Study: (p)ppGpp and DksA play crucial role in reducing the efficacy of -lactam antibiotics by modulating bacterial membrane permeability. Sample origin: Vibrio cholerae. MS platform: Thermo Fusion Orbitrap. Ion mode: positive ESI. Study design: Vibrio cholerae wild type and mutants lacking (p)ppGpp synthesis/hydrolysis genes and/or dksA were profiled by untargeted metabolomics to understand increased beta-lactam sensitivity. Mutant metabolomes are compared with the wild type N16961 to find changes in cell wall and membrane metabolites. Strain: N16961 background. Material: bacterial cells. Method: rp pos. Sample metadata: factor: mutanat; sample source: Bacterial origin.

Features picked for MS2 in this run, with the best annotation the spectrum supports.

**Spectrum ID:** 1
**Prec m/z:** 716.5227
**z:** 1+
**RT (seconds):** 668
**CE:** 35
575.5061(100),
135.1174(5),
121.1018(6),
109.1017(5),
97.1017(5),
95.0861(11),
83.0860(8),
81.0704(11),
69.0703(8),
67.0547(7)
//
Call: PE 34:2, C39H74NO8P, [M+H]+; phosphatidylethanolamine by its class-specific fragments. Sum composition; the individual chains are not resolved.
Fragment ions: 67.0547: C5H7+; 69.0703: C5H9+; 81.0704: C6H9+; 83.0860: C6H11+; 95.0861: C7H11+; 97.1017: C7H13+; 109.1017: C8H13+; 121.1018: C9H13+; 135.1174: C10H15+; 575.5061: C37H67O4+

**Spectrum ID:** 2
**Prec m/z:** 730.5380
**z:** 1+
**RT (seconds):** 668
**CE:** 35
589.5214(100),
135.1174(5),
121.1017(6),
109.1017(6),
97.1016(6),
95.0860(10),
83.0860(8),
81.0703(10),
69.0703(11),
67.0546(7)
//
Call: PE 35:2, C40H76NO8P, [M+H]+; phosphatidylethanolamine by its class-specific fragments.
Fragment ions: 67.0546: C5H7+; 69.0703: C5H9+; 81.0703: C6H9+; 83.0860: C6H11+; 95.0860: C7H11+; 97.1016: C7H13+; 109.1017: C8H13+; 121.1017: C9H13+; 135.1174: C10H15+; 589.5214: C38H69O4+

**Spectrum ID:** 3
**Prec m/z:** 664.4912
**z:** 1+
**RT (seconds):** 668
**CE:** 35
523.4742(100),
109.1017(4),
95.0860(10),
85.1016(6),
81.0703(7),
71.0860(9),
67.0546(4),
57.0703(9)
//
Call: [M+H]+ of PE 30:0, C35H70NO8P (rule-based lipid annotation).
Fragment ions: 57.0703: C4H9+; 67.0546: C5H7+; 71.0860: C5H11+; 81.0703: C6H9+; 85.1016: C6H13+; 95.0860: C7H11+; 109.1017: C8H13+; 523.4742: C33H63O4+

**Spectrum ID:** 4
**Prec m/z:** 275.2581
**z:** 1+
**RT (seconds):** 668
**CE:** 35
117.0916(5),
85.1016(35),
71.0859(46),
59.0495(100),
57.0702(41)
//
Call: Ion C16H35O3+, likely [M+H]+ of C16H34O3; structure open. Confidence 0.99.
Fragment ions: 57.0702: C4H9+; 59.0495: C3H7O+; 71.0859: C5H11+; 85.1016: C6H13+; 117.0916: C6H13O2+
Possible structures for C16H34O3 [M+H]+ (probability): 1-(1-decoxypropan-2-yloxy)propan-2-ol, CCCCCCCCCCOCC(C)OCC(C)O 11%; CC(C)CCCC(C)CCOCC(C)OCC(C)O (in silico) 8%; other 81%

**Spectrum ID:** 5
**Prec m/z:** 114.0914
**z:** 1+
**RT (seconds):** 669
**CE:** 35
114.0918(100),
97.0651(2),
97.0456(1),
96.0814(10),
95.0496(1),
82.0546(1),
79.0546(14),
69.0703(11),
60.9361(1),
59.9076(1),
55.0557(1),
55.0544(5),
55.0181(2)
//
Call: Composition C6H12NO+; not identified further. Confidence 1.00.
Fragment ions: 55.0181: C3H3O+; 55.0544: C4H7+; 69.0703: C5H9+; 79.0546: C6H7+; 96.0814: C6H10N+; 97.0651: C6H9O+; 114.0918: C6H12NO+ (precursor)

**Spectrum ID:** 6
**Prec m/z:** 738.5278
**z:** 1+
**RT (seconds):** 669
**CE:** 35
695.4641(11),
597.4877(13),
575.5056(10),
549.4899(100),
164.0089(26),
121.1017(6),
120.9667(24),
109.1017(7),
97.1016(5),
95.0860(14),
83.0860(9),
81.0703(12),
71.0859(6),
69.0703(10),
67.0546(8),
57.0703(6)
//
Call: Ion C38H77NO10P+, likely [M+NH4]+ of C38H73O10P; structure open. Likely class: Glycerophospholipids. Confidence 0.95.
Fragment ions: 57.0703: C4H9+; 67.0546: C5H7+; 69.0703: C5H9+; 71.0859: C5H11+; 81.0703: C6H9+; 83.0860: C6H11+; 95.0860: C7H11+; 97.1016: C7H13+; 109.1017: C8H13+; 121.1017: C9H13+; 549.4899: C35H65O4+; 575.5056: C37H67O4+; 597.4877: C32H70O7P+

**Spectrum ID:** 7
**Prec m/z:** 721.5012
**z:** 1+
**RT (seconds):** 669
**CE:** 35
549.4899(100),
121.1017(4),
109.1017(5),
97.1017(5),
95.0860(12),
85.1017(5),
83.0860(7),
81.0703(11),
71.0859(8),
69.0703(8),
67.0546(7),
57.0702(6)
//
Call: Ion C38H74O10P+, likely [M+H]+ of C38H73O10P; structure open. Likely class: Glycerophospholipids. Confidence 0.97.
Fragment ions: 57.0702: C4H9+; 67.0546: C5H7+; 69.0703: C5H9+; 71.0859: C5H11+; 81.0703: C6H9+; 83.0860: C6H11+; 85.1017: C6H13+; 95.0860: C7H11+; 97.1017: C7H13+; 109.1017: C8H13+; 121.1017: C9H13+; 549.4899: C35H65O4+

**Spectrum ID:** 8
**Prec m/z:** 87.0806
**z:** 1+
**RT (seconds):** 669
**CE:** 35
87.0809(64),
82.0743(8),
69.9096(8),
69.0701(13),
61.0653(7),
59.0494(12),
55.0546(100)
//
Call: Ion C5H11O+, likely [M+H]+ of C5H10O; structure open. Likely class: Organooxygen compounds. Confidence 0.98.
Fragment ions: 55.0546: C4H7+; 59.0494: C3H7O+; 61.0653: C3H9O+; 69.0701: C5H9+; 87.0809: C5H11O+ (precursor)
Possible structures for C5H10O [M+H]+ (probability): Pentanal, CCCCC=O 6%; 2-Pentanone, CCCC(C)=O 5%; Isovaleraldehyde, CC(C)CC=O 5%; other 84%

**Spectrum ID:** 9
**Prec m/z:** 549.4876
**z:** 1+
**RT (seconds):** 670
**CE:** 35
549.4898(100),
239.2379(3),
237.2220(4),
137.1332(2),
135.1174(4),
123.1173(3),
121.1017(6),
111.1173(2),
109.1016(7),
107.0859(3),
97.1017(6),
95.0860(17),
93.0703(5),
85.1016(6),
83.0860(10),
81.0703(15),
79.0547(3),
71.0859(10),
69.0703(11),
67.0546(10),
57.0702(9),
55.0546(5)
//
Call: Composition C35H65O4+; not identified further. Likely class: Glycerolipids. Confidence 1.00.
Fragment ions: 55.0546: C4H7+; 57.0702: C4H9+; 67.0546: C5H7+; 69.0703: C5H9+; 71.0859: C5H11+; 79.0547: C6H7+; 81.0703: C6H9+; 83.0860: C6H11+; 85.1016: C6H13+; 93.0703: C7H9+; 95.0860: C7H11+; 97.1017: C7H13+; 107.0859: C8H11+; 109.1016: C8H13+; 111.1173: C8H15+; 121.1017: C9H13+; 123.1173: C9H15+; 135.1174: C10H15+; 137.1332: C10H17+; 237.2220: C16H29O+; 239.2379: C16H31O+; 549.4898: C35H65O4+ (precursor)

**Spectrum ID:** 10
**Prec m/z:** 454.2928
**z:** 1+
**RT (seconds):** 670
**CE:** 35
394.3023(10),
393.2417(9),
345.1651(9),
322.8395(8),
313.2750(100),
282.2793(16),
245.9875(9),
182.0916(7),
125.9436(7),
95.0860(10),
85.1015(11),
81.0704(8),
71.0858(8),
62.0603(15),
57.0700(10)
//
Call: LPE 16:0, C21H44NO7P, [M+H]+; lysophosphatidylethanolamine by its class-specific fragments.
Fragment ions: 57.0700: C4H9+; 62.0603: C2H8NO+; 71.0858: C5H11+; 81.0704: C6H9+; 85.1015: C6H13+; 95.0860: C7H11+; 313.2750: C19H37O3+; 393.2417: C19H38O6P+

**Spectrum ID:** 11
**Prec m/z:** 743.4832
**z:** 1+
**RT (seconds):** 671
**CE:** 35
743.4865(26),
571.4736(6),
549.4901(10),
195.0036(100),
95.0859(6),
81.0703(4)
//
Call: Ion C38H73NaO10P+, likely [M+Na]+ of C38H73O10P; structure open. Confidence 0.99.
Fragment ions: 81.0703: C6H9+; 95.0859: C7H11+; 195.0036: C3H9NaO6P+; 549.4901: C35H65O4+; 743.4865: C38H73NaO10P+ (precursor)

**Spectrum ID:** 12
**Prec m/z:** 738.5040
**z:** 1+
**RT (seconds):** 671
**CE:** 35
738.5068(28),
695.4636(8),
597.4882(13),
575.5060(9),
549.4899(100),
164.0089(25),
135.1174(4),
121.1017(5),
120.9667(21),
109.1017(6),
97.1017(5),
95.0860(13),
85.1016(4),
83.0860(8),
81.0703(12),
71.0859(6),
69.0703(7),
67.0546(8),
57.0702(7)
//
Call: Ion C39H74NNaO8P+, likely [M+Na]+ of C39H74NO8P; structure open. Likely class: Glycerophospholipids. Confidence 0.91.
Fragment ions: 57.0702: C4H9+; 67.0546: C5H7+; 69.0703: C5H9+; 71.0859: C5H11+; 81.0703: C6H9+; 83.0860: C6H11+; 85.1016: C6H13+; 95.0860: C7H11+; 97.1017: C7H13+; 109.1017: C8H13+; 121.1017: C9H13+; 135.1174: C10H15+; 164.0089: C2H8NNaO4P+; 575.5060: C37H67O4+; 695.4636: C37H69NaO8P+; 738.5068: C39H74NNaO8P+ (precursor)

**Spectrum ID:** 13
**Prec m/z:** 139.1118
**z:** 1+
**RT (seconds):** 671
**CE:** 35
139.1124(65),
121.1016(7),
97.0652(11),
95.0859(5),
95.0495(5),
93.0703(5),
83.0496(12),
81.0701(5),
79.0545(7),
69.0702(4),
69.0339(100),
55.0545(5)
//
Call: [M+H]+ of Isophorone (C9H14O); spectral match. CC1=CC(=O)CC(C)(C)C1. Belongs to Organic oxygen compounds > Organooxygen compounds.
Fragment ions: 55.0545: C4H7+; 69.0339: C4H5O+; 79.0545: C6H7+; 81.0701: C6H9+; 83.0496: C5H7O+; 93.0703: C7H9+; 95.0859: C7H11+; 97.0652: C6H9O+; 121.1016: C9H13+; 139.1124: C9H15O+ (precursor)

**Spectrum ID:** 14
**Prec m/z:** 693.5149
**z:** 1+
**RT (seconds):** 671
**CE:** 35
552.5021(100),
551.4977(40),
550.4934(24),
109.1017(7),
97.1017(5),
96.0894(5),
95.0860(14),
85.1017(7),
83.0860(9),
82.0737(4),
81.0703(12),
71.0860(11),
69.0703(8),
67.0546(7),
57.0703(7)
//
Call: Best formula C37H63F3N8O as [M+H]+; not identified further.
Fragment ions: 57.0703: C4H9+; 67.0546: C5H7+; 69.0703: C5H9+; 71.0860: C5H11+; 81.0703: C6H9+; 83.0860: C6H11+; 85.1017: C6H13+; 95.0860: C7H11+; 97.1017: C7H13+; 109.1017: C8H13+; 551.4977: C32H62FN5O+•

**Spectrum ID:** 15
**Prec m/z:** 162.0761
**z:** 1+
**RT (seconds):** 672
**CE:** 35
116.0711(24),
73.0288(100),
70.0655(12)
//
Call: Composition C6H12NO4+; not identified further. Confidence 0.99.
Fragment ions: 70.0655: C4H8N+; 73.0288: C3H5O2+; 116.0711: C5H10NO2+

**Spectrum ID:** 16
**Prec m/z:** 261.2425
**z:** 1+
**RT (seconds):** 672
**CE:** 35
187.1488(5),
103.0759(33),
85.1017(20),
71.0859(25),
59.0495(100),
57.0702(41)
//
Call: Ion C15H33O3+, likely [M+H]+ of C15H32O3; structure open. Likely class: Organooxygen compounds. Confidence 0.95.
Fragment ions: 57.0702: C4H9+; 59.0495: C3H7O+; 71.0859: C5H11+; 85.1017: C6H13+; 103.0759: C5H11O2+
Possible structures for C15H32O3 [M+H]+ (probability): 1-[2-(2-methoxyethoxy)ethoxy]decane, CCCCCCCCCCOCCOCCOC 45%; other 55%

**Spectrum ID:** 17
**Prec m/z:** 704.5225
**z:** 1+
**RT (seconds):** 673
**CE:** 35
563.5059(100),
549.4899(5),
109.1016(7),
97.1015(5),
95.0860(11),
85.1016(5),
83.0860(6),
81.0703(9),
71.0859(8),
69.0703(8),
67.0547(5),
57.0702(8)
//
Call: PE 33:1, C38H74NO8P, [M+H]+; phosphatidylethanolamine by its class-specific fragments.
Fragment ions: 57.0702: C4H9+; 67.0547: C5H7+; 69.0703: C5H9+; 71.0859: C5H11+; 81.0703: C6H9+; 83.0860: C6H11+; 85.1016: C6H13+; 95.0860: C7H11+; 97.1015: C7H13+; 109.1016: C8H13+; 549.4899: C35H65O4+; 563.5059: C36H67O4+

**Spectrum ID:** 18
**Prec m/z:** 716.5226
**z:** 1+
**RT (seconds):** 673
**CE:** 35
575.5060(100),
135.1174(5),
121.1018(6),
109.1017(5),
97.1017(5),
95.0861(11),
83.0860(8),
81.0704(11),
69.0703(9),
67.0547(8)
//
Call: [M+H]+ of PE 34:2, C39H74NO8P (rule-based lipid annotation).
Fragment ions: 67.0547: C5H7+; 69.0703: C5H9+; 81.0704: C6H9+; 83.0860: C6H11+; 95.0861: C7H11+; 97.1017: C7H13+; 109.1017: C8H13+; 121.1018: C9H13+; 135.1174: C10H15+; 575.5060: C37H67O4+

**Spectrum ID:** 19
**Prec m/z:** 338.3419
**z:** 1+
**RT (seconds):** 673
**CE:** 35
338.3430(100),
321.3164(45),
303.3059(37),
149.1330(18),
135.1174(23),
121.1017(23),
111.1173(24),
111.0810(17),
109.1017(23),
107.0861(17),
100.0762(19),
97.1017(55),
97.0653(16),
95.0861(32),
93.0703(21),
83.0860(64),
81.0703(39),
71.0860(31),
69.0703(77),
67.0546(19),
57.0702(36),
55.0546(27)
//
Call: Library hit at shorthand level: FA 22:1 amide | C22H43NO | [M+H]+. Compound class: fatty acid amide.
Fragment ions: 55.0546: C4H7+; 57.0702: C4H9+; 67.0546: C5H7+; 69.0703: C5H9+; 71.0860: C5H11+; 81.0703: C6H9+; 83.0860: C6H11+; 93.0703: C7H9+; 95.0861: C7H11+; 97.0653: C6H9O+; 97.1017: C7H13+; 100.0762: C5H10NO+; 107.0861: C8H11+; 109.1017: C8H13+; 111.0810: C7H11O+; 111.1173: C8H15+; 121.1017: C9H13+; 135.1174: C10H15+; 149.1330: C11H17+; 303.3059: C22H39+; 321.3164: C22H41O+; 338.3430: C22H44NO+ (precursor)

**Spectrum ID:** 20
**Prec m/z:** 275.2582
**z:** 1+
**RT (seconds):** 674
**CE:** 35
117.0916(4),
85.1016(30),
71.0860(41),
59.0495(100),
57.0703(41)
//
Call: Ion C16H35O3+, likely [M+H]+ of C16H34O3; structure open. Confidence 0.99.
Fragment ions: 57.0703: C4H9+; 59.0495: C3H7O+; 71.0860: C5H11+; 85.1016: C6H13+; 117.0916: C6H13O2+
Possible structures for C16H34O3 [M+H]+ (probability): 1-(1-decoxypropan-2-yloxy)propan-2-ol, CCCCCCCCCCOCC(C)OCC(C)O 11%; CC(C)CCCC(C)CCOCC(C)OCC(C)O (in silico) 8%; other 81%
